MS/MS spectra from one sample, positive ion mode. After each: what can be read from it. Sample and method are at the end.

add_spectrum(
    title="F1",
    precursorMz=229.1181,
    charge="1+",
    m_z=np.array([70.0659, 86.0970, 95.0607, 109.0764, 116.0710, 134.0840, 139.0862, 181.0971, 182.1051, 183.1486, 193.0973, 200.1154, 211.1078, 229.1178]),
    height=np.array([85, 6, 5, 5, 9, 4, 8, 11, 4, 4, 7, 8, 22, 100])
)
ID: Best ion formula, uncertain: C10H17N2O4+. Estimated probability 0.78. RT 5.5 min.
Peak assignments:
- 70.0659 C4H8N+ (loss of C6H9NO4)
- 86.0970 C5H12N+ (loss of C5H5NO4)
- 95.0607 C5H7N2+ (loss of C5H10O4)
- 109.0764 C6H9N2+ (loss of C4H8O4)
- 116.0710 C5H10NO2+ (loss of C5H7NO2)
- 139.0862 C7H11N2O+ (loss of C3H6O3)
- 181.0971 C9H13N2O2+ (loss of CH4O2)
- 193.0973 C10H13N2O2+ (loss of 2 H2O)
- 211.1078 C10H15N2O3+ (loss of H2O)
- 229.1178 C10H17N2O4+ precursor

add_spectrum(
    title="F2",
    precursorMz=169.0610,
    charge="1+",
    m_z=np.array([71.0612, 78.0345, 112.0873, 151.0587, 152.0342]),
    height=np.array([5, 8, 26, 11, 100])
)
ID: The ion is C7H9N2O3+. Estimated probability 0.99. RT 5.6 min.
Candidates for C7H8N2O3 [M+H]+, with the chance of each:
- 3-hydrazinyl-4-hydroxybenzoic acid, NNc1cc(C(=O)O)ccc1O (0.16)
- 5-hydrazinyl-2-hydroxybenzoic acid, NNc1ccc(O)c(C(=O)O)c1 (0.05)
- NNc1c(O)cccc1C(=O)O (in silico) (0.04)
- 3-hydrazinyl-2-hydroxybenzoic acid, NNc1cccc(C(=O)O)c1O (0.04)
- none of these (0.71)
Peak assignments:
- 71.0612 C3H7N2+ (loss of C4H2O3)
- 78.0345 C5H4N+ (loss of C2H5NO3)
- 152.0342 C7H6NO3+ (loss of NH3)

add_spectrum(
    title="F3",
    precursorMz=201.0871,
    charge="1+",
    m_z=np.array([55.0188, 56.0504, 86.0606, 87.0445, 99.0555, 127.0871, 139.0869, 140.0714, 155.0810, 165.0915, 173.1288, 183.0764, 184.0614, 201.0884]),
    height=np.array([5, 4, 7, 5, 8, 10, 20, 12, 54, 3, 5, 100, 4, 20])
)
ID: Ion C8H13N2O4+, likely [M+H]+ of C8H12N2O4; structure open. Estimated probability 0.73. RT 5.6 min.
Peak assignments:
- 55.0188 C3H3O+ (loss of C5H10N2O3)
- 56.0504 C3H6N+ (loss of C5H7NO4)
- 86.0606 C4H8NO+ (loss of C4H5NO3)
- 87.0445 C4H7O2+ (loss of C4H6N2O2)
- 99.0555 C4H7N2O+ (loss of C4H6O3)
- 127.0871 C6H11N2O+ (loss of C2H2O3)
- 139.0869 C7H11N2O+ (loss of CH2O3)
- 140.0714 C7H10NO2+ (loss of CH3NO2)
- 155.0810 C7H11N2O2+ (loss of CH2O2)
- 183.0764 C8H11N2O3+ (loss of H2O)
- 184.0614 C8H10NO4+ (loss of NH3)
- 201.0884 C8H13N2O4+ precursor

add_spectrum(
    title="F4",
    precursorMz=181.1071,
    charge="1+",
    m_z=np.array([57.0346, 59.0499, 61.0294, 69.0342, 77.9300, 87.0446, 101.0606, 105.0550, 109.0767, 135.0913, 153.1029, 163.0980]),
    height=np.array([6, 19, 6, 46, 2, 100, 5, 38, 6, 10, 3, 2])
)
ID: Not annotated. RT 5.6 min.

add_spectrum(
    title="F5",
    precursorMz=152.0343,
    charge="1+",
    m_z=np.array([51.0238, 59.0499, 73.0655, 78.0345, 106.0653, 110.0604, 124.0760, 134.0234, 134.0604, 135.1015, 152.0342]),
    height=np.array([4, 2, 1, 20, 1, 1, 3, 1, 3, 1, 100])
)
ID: The ion is C7H6NO3+. This ion alone may not settle the call. Estimated probability 0.97. RT 5.7 min.
Peak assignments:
- 51.0238 C4H3+ (loss of C3H3NO3)
- 78.0345 C5H4N+ (loss of C2H2O3)
- 152.0342 C7H6NO3+ precursor

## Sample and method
Organism: Homo sapiens
MS platform: Thermo Q Exactive HF hybrid Orbitrap
Study design: Global polar stool metabolomics in children at high risk of peanut allergy, comparing those who developed peanut allergy with those who stayed tolerant. Stool was sampled in infancy and again in mid-childhood from the same children.
Run details: clinical group: peanut allergic; material: feces; allergic infant: Allergic 8 yrs; chromatography: HILIC; SeQuant ZIC-pHILIC (150 x 2.1 mm,5um)
Dataset: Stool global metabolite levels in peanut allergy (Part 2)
